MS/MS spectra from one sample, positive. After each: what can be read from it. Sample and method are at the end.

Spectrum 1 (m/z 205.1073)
>33%: m/z 123.0806 [C8H11O+ (loss of CH6O4)]	151.0755 [C9H11O2+ (loss of 3 H2O)]
8-33%: m/z 79.0544 [C6H7+]	81.0700 [C6H9+]	95.0855 [C7H11+]	105.0700 [C8H9+]	124.0841	141.0913 [C8H13O2+ (loss of CH2O2 + H2O)]	169.0860 [C9H13O3+ (loss of 2 H2O)]	187.0968 [C9H15O4+ (loss of H2O)]
<8%: m/z 60.0448	93.0698	97.0649	99.0441	107.0856	109.0649	133.0651	149.0961	152.0788	163.9402	170.0893	188.1003
Likely formula C9H16O5 ([M+H]+, ion C9H17O5+). Confidence 0.97. RT = 102 s

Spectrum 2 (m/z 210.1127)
>33%: m/z 149.0598 [C9H9O2+ (loss of C2H7NO)]	210.1127 [C11H16NO3+ (precursor)]
8-33%: m/z 96.0444 [C5H6NO+]	105.0336 [C7H5O+]	167.0704 [C9H11O3+ (loss of C2H5N)]	193.9305
<8%: m/z 55.0547 [C4H7+]	69.0701 [C5H9+]	73.0287 [C3H5O2+]	87.0440 [C4H7O2+]	101.0596 [C5H9O2+]	110.0602 [C6H8NO+]	122.0602 [C7H8NO+ (loss of C4H8O2)]	150.0628	154.0611	164.0706 [C9H10NO2+ (loss of C2H6O)]	164.1071 [C10H14NO+ (loss of CH2O2)]	170.9142	187.9170	188.9249	193.0862 [C11H13O3+ (loss of NH3)]	193.0977
Ion formula C11H16NO3+; adduct and structure open. Confidence 0.98. RT = 102 s

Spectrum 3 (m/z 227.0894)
>33%: m/z 167.0704 [C9H11O3+ (loss of H5NaO2)]	210.1128
8-33%: m/z 101.0599 [C5H9O2+]	105.0700 [C8H9+]	109.1014 [C8H13+]	110.0602	113.9639	123.0806 [C8H11O+]	126.0553	128.0708	149.0599 [C9H9O2+ (loss of H7NaO3)]	165.0911	166.0863	183.1019	193.0863	227.0892 [C9H16NaO5+ (precursor)]
<8%: m/z 83.0493 [C5H7O+]	93.0700 [C7H9+]	109.0651 [C7H9O+]	125.0601 [C7H9O2+]	182.0816	210.0764
Likely formula C9H16O5 ([M+Na]+, ion C9H16NaO5+). This ion alone may not settle the call. Confidence 0.91. RT = 102 s

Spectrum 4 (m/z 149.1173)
>33%: m/z 59.0496 [C3H7O+ (loss of C4H10O2)]	73.0651 [C4H9O+ (loss of C3H8O2)]
8-33%: m/z 100.0244	105.0336	123.0806	128.0195
<8%: m/z 57.0340	74.0684	82.0139	84.0445	87.0440	89.0598	93.0700	95.0856 [C7H11+ (loss of 3 H2O)]	105.0034	105.0700	105.9631	107.0857	107.9505	110.0089	130.9668	131.0858
Likely formula C7H16O3 ([M+H]+, ion C7H17O3+). Class: Organooxygen compounds. Confidence 0.98. RT = 104 s

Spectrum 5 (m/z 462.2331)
>33%: m/z 247.1330 [C15H19O3+]	265.1434 [C15H21O4+]
8-33%: m/z 135.0806 [C9H11O+]	175.0755 [C11H11O2+]	187.1120 [C13H15O+]	201.1278 [C14H17O+]	203.1072 [C13H15O2+]	217.1225 [C14H17O2+]	229.1229 [C15H17O2+]	266.1471
<8%: m/z 95.0492 [C6H7O+]	109.0650 [C7H9O+]	111.0442 [C6H7O2+]	137.0966 [C9H13O+]	159.1170 [C12H15+]	161.0960 [C11H13O+]	165.0914 [C10H13O2+]	175.1120 [C12H15O+]	193.0868 [C11H13O3+]	199.1121 [C14H15O+]	211.1118 [C15H15O+]	248.1361
Likely formula C21H32O10 ([M+NH4]+, ion C21H36NO10+). Class: Prenol lipids. Confidence 0.99. RT = 106 s.
Chance of each structure for C21H32O10 [M+NH4]+: 28% dihydrophaseic acid 4-O-glucoside, CC(C=CC1(O)C2(C)COC1(C)CC(OC1OC(CO)C(O)C(O)C1O)C2)=CC(=O)O; 5% CC1C2(OC3OC(CO)C(O)C(O)C3O)CC34CC(=O)OC3(CC(O)C4C)C1(C)CO2; 67% other

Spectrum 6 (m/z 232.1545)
>33%: m/z 179.1069 [C11H15O2+ (loss of 2 H2O + NH3)]	197.1179 [C11H17O3+ (loss of H2O + NH3)]
8-33%: m/z 81.0336 [C5H5O+]	102.0551	107.0493 [C7H7O+]	161.0962 [C11H13O+ (loss of H9NO3)]	180.1102	181.0863	191.9350
<8%: m/z 86.0966	95.0492 [C6H7O+]	99.0441 [C5H7O2+]	111.0443 [C6H7O2+]	133.1015 [C10H13+ (loss of CH9NO4)]	146.1179	153.0912 [C9H13O2+ (loss of C2H9NO2)]	155.0706 [C8H11O3+ (loss of C3H11NO)]	169.0863 [C9H13O3+ (loss of C2H9NO)]	173.1286	197.0815	198.1212	199.0969
Likely formula C11H18O4 ([M+NH4]+, ion C11H22NO4+). Confidence 0.97. RT = 106 s

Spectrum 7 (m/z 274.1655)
>33%: m/z 74.0967 [C4H12N+]
8-33%: m/z 116.0344 [C4H6NO3+]	137.0599 [C8H9O2+]	162.0398 [C5H8NO5+]
<8%: m/z 70.0654 [C4H8N+]	74.0604	75.1001	93.0575	99.0442 [C5H7O2+]	100.0757 [C5H10NO+]	109.0649 [C7H9O+]	121.0650	123.0808 [C8H11O+]	153.0910	193.0863 [C11H13O3+ (loss of C2H11NO2)]	210.1129 [C11H16NO3+ (loss of C2H8O2)]	221.0811	223.0963	230.1386	239.0911	257.1013	274.1651 [C13H24NO5+ (precursor)]
Ion formula C13H24NO5+; adduct and structure open. Confidence 0.94. RT = 108 s

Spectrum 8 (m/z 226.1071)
>33%: m/z 109.1013 [C8H13+]	123.0806 [C8H11O+]	125.0964 [C8H13O+]	126.0553 [C6H8NO2+]	151.1118 [C10H15O+ (loss of CHNO3)]	226.1071 [C11H16NO4+ (precursor)]
8-33%: m/z 71.0494 [C4H7O+]	85.0649 [C5H9O+]	93.0699 [C7H9+]	99.0441 [C5H7O2+]	99.0803 [C6H11O+]	101.0598 [C5H9O2+]	107.0856 [C8H11+]	109.0649 [C7H9O+]	113.9638	121.1014 [C9H13+]	127.1121 [C8H15O+ (loss of C3HNO3)]	149.0598 [C9H9O2+ (loss of C2H7NO2)]	149.0963 [C10H13O+ (loss of CH3NO3)]	167.0703 [C9H11O3+ (loss of C2H5NO)]	209.1536	210.1128
Ion formula probably C11H16NO4+. Confidence 0.77. RT = 109 s

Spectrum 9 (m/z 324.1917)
>33%: m/z 207.1131 [C11H15N2O2+]
8-33%: m/z 208.1165
<8%: m/z 70.0654	82.0653	84.0809	96.0445	101.0598	107.0605 [C6H7N2+]	189.1025 [C11H13N2O+]	225.1235	245.0811	260.1028	278.1144	306.1818 [C16H24N3O3+ (loss of H2O)]
Ion formula probably C16H26N3O4+. Confidence 0.79. RT = 112 s

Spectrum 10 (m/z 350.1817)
>33%: m/z 218.0661 [C8H12NO6+]	266.1388 [C14H20NO4+ (loss of CH8O4)]	314.1600 [C15H24NO6+ (loss of 2 H2O)]	332.1706 [C15H26NO7+ (loss of H2O)]
8-33%: m/z 70.0654 [C4H8N+]	71.0858 [C5H11+]	72.0810 [C4H10N+]	86.0965 [C5H12N+]	95.0492 [C6H7O+]	97.0286 [C5H5O2+]	115.0392 [C5H7O3+]	116.0709 [C5H10NO2+]	122.0603 [C7H8NO+]	142.1229 [C8H16NO+]	143.0819	188.1284 [C9H18NO3+]	231.0656	251.1644	267.1420	286.1654 [C14H24NO5+ (loss of CH2O2 + H2O)]	315.1628	333.1749
Likely formula C15H27NO8 ([M+H]+, ion C15H28NO8+). Confidence 0.94. RT = 115 s

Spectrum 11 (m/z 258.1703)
>33%: m/z 86.0601	95.0492 [C6H7O+]	98.0965	99.0441 [C5H7O2+]	100.0756	133.0321	139.0755 [C8H11O2+]	143.1069 [C8H15O2+]	165.0911 [C10H13O2+ (loss of C3H11NO2)]	223.0968	241.1071
8-33%: m/z 95.0856 [C7H11+]	97.0648 [C6H9O+]	101.0596 [C5H9O2+]	107.0856 [C8H11+]	109.0651 [C7H9O+]	125.0964 [C8H13O+]	147.0806 [C10H11O+]	177.0913 [C11H13O2+ (loss of C2H11NO2)]	195.0657	195.1023 [C11H15O3+ (loss of C2H9NO)]	207.1019
Ion formula C13H24NO4+; adduct and structure open. Confidence 0.98. RT = 116 s

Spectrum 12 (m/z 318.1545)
>33%: m/z 158.0448 [C6H8NO4+]	173.1287	186.0401 [C7H8NO5+]	204.0506 [C7H10NO6+]
8-33%: m/z 68.0499 [C4H6N+]	72.0810 [C4H10N+]	84.0445 [C4H6NO+]	86.0966 [C5H12N+]	110.0602 [C6H8NO+]	112.0394 [C5H6NO2+]	114.0552 [C5H8NO2+]	128.0710 [C6H10NO2+]	140.0347 [C6H6NO3+]	156.0656 [C7H10NO3+]	272.1492 [C13H22NO5+ (loss of CH2O2)]	318.1542 [C14H24NO7+ (precursor)]
<8%: m/z 71.0858 [C5H11+]	112.0757 [C6H10NO+]	159.0482	174.0762 [C7H12NO4+]	201.1235	259.0601
Likely formula C14H23NO7 ([M+H]+, ion C14H24NO7+). Class: Carboxylic acids and derivatives. Confidence 0.97. RT = 117 s

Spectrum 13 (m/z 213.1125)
>33%: m/z 93.0699 [C7H9+]	95.0491 [C6H7O+]	95.0856 [C7H11+]	107.0856 [C8H11+]	109.0650 [C7H9O+]	135.0807 [C9H11O+ (loss of C2H6O3)]	153.0912 [C9H13O2+ (loss of C2H4O2)]	195.1021 [C11H15O3+ (loss of H2O)]
8-33%: m/z 71.0495 [C4H7O+]	81.0700 [C6H9+]	85.0649 [C5H9O+]	99.0441 [C5H7O2+]	111.0806 [C7H11O+]	127.1120 [C8H15O+ (loss of C3H2O3)]	129.0549 [C6H9O3+ (loss of C5H8O)]	149.0963 [C10H13O+ (loss of CH2O2 + H2O)]	151.0754 [C9H11O2+ (loss of C2H6O2)]	155.0703 [C8H11O3+ (loss of C3H6O)]	155.1067 [C9H15O2+ (loss of C2H2O2)]	167.1069 [C10H15O2+ (loss of CH2O2)]	177.0913 [C11H13O2+ (loss of 2 H2O)]	197.1176
Precursor ion composition C11H17O4+; no structure assigned. RT = 118 s

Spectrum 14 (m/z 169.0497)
>33%: m/z 109.0286 [C6H5O2+ (loss of C2H4O2)]	109.0649	141.0550 [C7H9O3+ (loss of CO)]	169.0497 [C8H9O4+ (precursor)]
8-33%: m/z 81.0700 [C6H9+ (loss of C2O4)]	95.0855	107.0857	111.0442 [C6H7O2+ (loss of C2H2O2)]	123.0806	123.1171	126.0314 [C6H6O3+•]	142.0583	151.0755	155.0340 [C7H7O4+ (loss of CH2)]
<8%: m/z 79.0544 [C6H7+ (loss of C2H2O4)]	81.0337 [C5H5O+ (loss of C3H4O3)]	83.0493 [C5H7O+ (loss of C3H2O3)]	105.0700	110.0682	124.0760	125.0964	154.0262
Likely formula C8H8O4 ([M+H]+, ion C8H9O4+). Confidence 0.95. RT = 118 s.
Chance of each structure for C8H8O4 [M+H]+: 18% 2,6-Dimethoxyquinone, COC1=CC(=O)C=C(OC)C1=O; 14% 2,5-Dimethoxy-1,4-benzoquinone, COC1=CC(=O)C(OC)=CC1=O; 5% 4,5-dimethoxycyclohexa-3,5-diene-1,2-dione, COC1=CC(=O)C(=O)C=C1OC; 4% 3,5-dimethoxycyclohexa-3,5-diene-1,2-dione, COC1=CC(=O)C(=O)C(OC)=C1; 59% other

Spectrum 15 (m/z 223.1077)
>33%: m/z 223.1077 [C11H15N2O3+ (precursor)]
8-33%: m/z 123.0555 [C6H7N2O+]	162.0913 [C10H12NO+ (loss of CH3NO2)]	180.1022 [C10H14NO2+ (loss of HNCO)]
<8%: m/z 55.0547 [C4H7+]	80.0497 [C5H6N+]	83.0492 [C5H7O+]	85.0649 [C5H9O+]	95.0492 [C6H7O+]	99.0441 [C5H7O2+]	101.0598 [C5H9O2+]	113.9639	141.9588	147.0806 [C10H11O+ (loss of CH4N2O2)]	150.0916 [C9H12NO+ (loss of C2H3NO2)]	155.9749	165.0910 [C10H13O2+ (loss of CH2N2O)]	176.0709 [C10H10NO2+ (loss of CH5NO)]	177.0549 [C10H9O3+ (loss of CH6N2)]	181.1053	194.0817 [C10H12NO3+ (loss of CH3N)]	205.0974 [C11H13N2O2+ (loss of H2O)]
Ion formula C11H15N2O3+; adduct and structure open. Confidence 0.96. RT = 120 s

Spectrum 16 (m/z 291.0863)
>33%: m/z 123.0443 [C7H7O2+]	139.0393 [C7H7O3+]
8-33%: m/z 147.0443 [C9H7O2+]	165.0547 [C9H9O3+]
<8%: m/z 70.0654	116.0707	124.0476	140.0427	148.0477	151.0390 [C8H7O3+]	161.0598 [C10H9O2+]	163.0390 [C9H7O3+]	166.0862	179.0703 [C10H11O3+]	207.0658 [C11H11O4+ (loss of C4H4O2)]	207.1130	211.1331	239.1281	268.8912	272.0916	273.0760	291.0862 [C15H15O6+ (precursor)]
epicatechin, C15H14O6, [M+H]+, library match (level 2). SMILES Oc1cc(O)c2c(c1)OC(c1ccc(O)c(O)c1)C(O)C2 The spectrum does not separate it from 3`,4,4`,5,7-Pentahydroxyflavan (Oc1cc(O)c2c(c1)OC(c1ccc(O)c(O)c1)CC2O). Compound class: Phenylpropanoids and polyketides / Flavonoids. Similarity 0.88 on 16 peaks. RT = 120 s

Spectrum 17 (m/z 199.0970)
>33%: m/z 93.0699 [C7H9+]	95.0492 [C6H7O+]	95.0855 [C7H11+]	97.0649 [C6H9O+]	99.0441 [C5H7O2+]	111.0806 [C7H11O+ (loss of C3H4O3)]	123.0265	123.0806 [C8H11O+ (loss of C2H4O3)]	128.9510	131.9746	135.0807 [C9H11O+ (loss of CH2O2 + H2O)]	137.0965 [C9H13O+ (loss of CH2O3)]	139.0757 [C8H11O2+ (loss of C2H4O2)]	141.0549 [C7H9O3+ (loss of C3H6O)]	153.0911 [C9H13O2+ (loss of CH2O2)]	163.0754 [C10H11O2+ (loss of 2 H2O)]	165.0912	181.0862 [C10H13O3+ (loss of H2O)]	183.1020	199.0970 [C10H15O4+ (precursor)]
8-33%: m/z 155.1068 [C9H15O2+ (loss of CO2)]	183.0655 [C9H11O4+ (loss of CH4)]
Ion formula C10H15O4+; adduct and structure open. Confidence 0.99. RT = 120 s

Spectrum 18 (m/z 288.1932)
>33%: m/z 129.1025 [C6H13N2O+]
8-33%: m/z 72.0811 [C4H10N+]	86.0965 [C5H12N+]	91.0543 [C7H7+]	132.1022 [C6H14NO2+]	143.1182 [C7H15N2O+]	157.0972 [C7H13N2O2+]
<8%: m/z 85.0285 [C4H5O2+]	88.0757	97.0285 [C5H5O2+]	99.0442	101.0598	118.0864	123.0442	127.0393	128.1072	130.1059	130.1230	208.8835	230.0813	244.1180	272.0919
Likely formula C13H25N3O4 ([M+H]+, ion C13H26N3O4+). Class: Carboxylic acids and derivatives. Confidence 0.94. RT = 120 s.
Chance of each structure for C13H25N3O4 [M+H]+: 32% Gly-Val-Leu, CC(C)CC(NC(=O)C(NC(=O)CN)C(C)C)C(=O)O; 7% Gly-Val-Ile, CCC(C)C(NC(=O)C(NC(=O)CN)C(C)C)C(=O)O; 61% other

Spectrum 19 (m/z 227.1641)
>33%: m/z 95.0492 [C6H7O+]	99.0441 [C5H7O2+]	109.1014 [C8H13+]	153.0912 [C9H13O2+ (loss of C4H10O)]
8-33%: m/z 71.0495 [C4H7O+]	93.0700 [C7H9+]	107.0857 [C8H11+]	109.0650 [C7H9O+]	121.1014 [C9H13+]	123.0807 [C8H11O+]	125.0599 [C7H9O2+]	125.0964 [C8H13O+]	127.1120 [C8H15O+]	133.1015 [C10H13+ (loss of C3H10O3)]	135.0808	149.0964 [C10H13O+ (loss of C3H10O2)]	151.0757	151.1120 [C10H15O+ (loss of C3H8O2)]	167.0705	169.1225 [C10H17O2+ (loss of C3H6O)]	209.1541 [C13H21O2+ (loss of H2O)]	210.1127
Ion formula C13H23O3+; adduct and structure open. Confidence 0.99. RT = 123 s

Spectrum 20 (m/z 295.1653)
>33%: m/z 295.1653 [C15H23N2O4+ (precursor)]
8-33%: m/z 101.0598 [C5H9O2+]	136.0761 [C8H10NO+]	195.1133 [C10H15N2O2+]
<8%: m/z 55.0547 [C4H7+]	59.0496	72.0810 [C4H10N+]	83.0493 [C5H7O+]	86.0965 [C5H12N+]	89.0597	95.0604 [C5H7N2+]	96.0444 [C5H6NO+]	98.0601 [C5H8NO+]	116.0708 [C5H10NO2+]	118.0865 [C5H12NO2+]	119.0495	133.0763 [C8H9N2+]	137.0794	150.0776	177.1024 [C10H13N2O+]	196.1168	197.1288
Ion formula C15H23N2O4+; adduct and structure open. Confidence 1.00. RT = 124 s

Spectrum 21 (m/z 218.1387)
>33%: m/z 165.0912 [C10H13O2+ (loss of 2 H2O + NH3)]	183.1019 [C10H15O3+ (loss of H2O + NH3)]
8-33%: m/z 93.0699 [C7H9+]	99.0441 [C5H7O2+]	123.0807 [C8H11O+ (loss of C2H9NO3)]	137.0964 [C9H13O+ (loss of CH7NO3)]	139.0757 [C8H11O2+ (loss of C2H9NO2)]	147.0806 [C10H11O+ (loss of H9NO3)]	155.1068 [C9H15O2+ (loss of CH5NO2)]	160.0757	167.0704	184.1052
<8%: m/z 72.0810	86.0965	95.0856 [C7H11+]	97.0649 [C6H9O+]	111.0806 [C7H11O+]	119.0857 [C9H11+ (loss of CH9NO4)]	125.0600 [C7H9O2+ (loss of C3H11NO2)]	141.0914 [C8H13O2+ (loss of C2H7NO2)]	146.1178	153.0911 [C9H13O2+ (loss of CH7NO2)]
Ion formula C10H20NO4+; adduct and structure open. Confidence 1.00. RT = 125 s

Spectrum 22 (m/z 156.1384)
>33%: m/z 69.0702 [C5H9+ (loss of C4H9NO)]	95.0856 [C7H11+ (loss of C2H7NO)]	97.0648 [C6H9O+ (loss of C3H9N)]	106.9920	112.1122 [C7H14N+ (loss of C2H4O)]	125.0028	128.1436 [C8H18N+ (loss of CO)]	156.1384 [C9H18NO+ (precursor)]
8-33%: m/z 55.0547 [C4H7+]	56.0500 [C3H6N+]	70.0654 [C4H8N+ (loss of C5H10O)]	71.0494 [C4H7O+ (loss of C5H11N)]	78.9972	93.0699 [C7H9+ (loss of C2H9NO)]	97.0077	97.1012 [C7H13+ (loss of C2H5NO)]	99.0805 [C6H11O+ (loss of C3H7N)]	111.0806 [C7H11O+ (loss of C2H7N)]	111.9685	121.1013 [C9H13+ (loss of H2O + NH3)]	139.0757	139.1121 [C9H15O+ (loss of NH3)]
Ion formula C9H18NO+; adduct and structure open. Confidence 0.97. RT = 125 s

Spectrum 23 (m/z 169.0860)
>33%: m/z 95.0855 [C7H11+ (loss of C2H2O3)]	109.0650 [C7H9O+ (loss of C2H4O2)]	111.0442 [C6H7O2+ (loss of C3H6O)]	123.0806 [C8H11O+ (loss of CH2O2)]	141.0913 [C8H13O2+ (loss of CO)]
8-33%: m/z 65.0390 [C5H5+]	81.0701 [C6H9+ (loss of C3H4O3)]	93.0335 [C6H5O+ (loss of C3H8O2)]	93.0699 [C7H9+ (loss of C2H4O3)]	95.0492 [C6H7O+ (loss of C3H6O2)]	99.0441 [C5H7O2+ (loss of C4H6O)]	109.0286 [C6H5O2+ (loss of C3H8O)]	124.0760	125.0600 [C7H9O2+ (loss of C2H4O)]	141.0549 [C7H9O3+ (loss of C2H4)]	142.0946	151.0391	151.0755 [C9H11O2+ (loss of H2O)]	152.0708	155.0340	169.0863 [C9H13O3+ (precursor)]
<8%: m/z 83.0492 [C5H7O+ (loss of C4H6O2)]
Ion formula C9H13O3+; adduct and structure open. Confidence 1.00. RT = 127 s.
Chance of each structure: 7% 4,7-dioxononanoic acid, CCC(=O)CCC(=O)CCC(=O)O as [M+H-H2O]+; 4% Epoxyoxophorone, CC1(C)CC(=O)C2OC2(C)C1=O as [M+H]+; 89% other

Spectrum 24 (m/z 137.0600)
>33%: m/z 137.0601 [C8H9O2+ (precursor)]
8-33%: m/z 91.0542 [C7H7+ (loss of CH2O2)]	122.0364 [C7H6O2+•]
<8%: m/z 55.9349	67.0546 [C5H7+ (loss of C3H2O2)]	72.9375	79.0544 [C6H7+ (loss of C2H2O2)]	81.0700 [C6H9+ (loss of C2O2)]	92.0577	93.0699 [C7H9+ (loss of CO2)]	94.0413 [C6H6O+•]	95.0491 [C6H7O+ (loss of C2H2O)]	95.0856	109.0649 [C7H9O+ (loss of CO)]	110.0602	111.0442 [C6H7O2+ (loss of C2H2)]	111.0806	113.9640	119.0494 [C8H7O+ (loss of H2O)]	119.0857	120.0447	128.9511
Ion formula C8H9O2+; adduct and structure open. Confidence 0.99. RT = 127 s

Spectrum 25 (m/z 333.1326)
>33%: m/z 137.0601 [C8H9O2+]	167.0704 [C9H11O3+]
8-33%: m/z 138.0634	168.0738	173.1287
<8%: m/z 72.0810	86.0965	149.0599	201.1237	271.0966	283.0964
Ion formula C18H21O6+; adduct and structure open. Confidence 1.00. RT = 128 s

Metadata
Sample origin: Homo sapiens
Mass spectrometer: Q Exactive
Study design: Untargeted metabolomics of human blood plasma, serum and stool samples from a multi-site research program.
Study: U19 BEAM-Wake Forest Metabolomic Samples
Keywords: Serum, Plasma, Fecal
MassIVE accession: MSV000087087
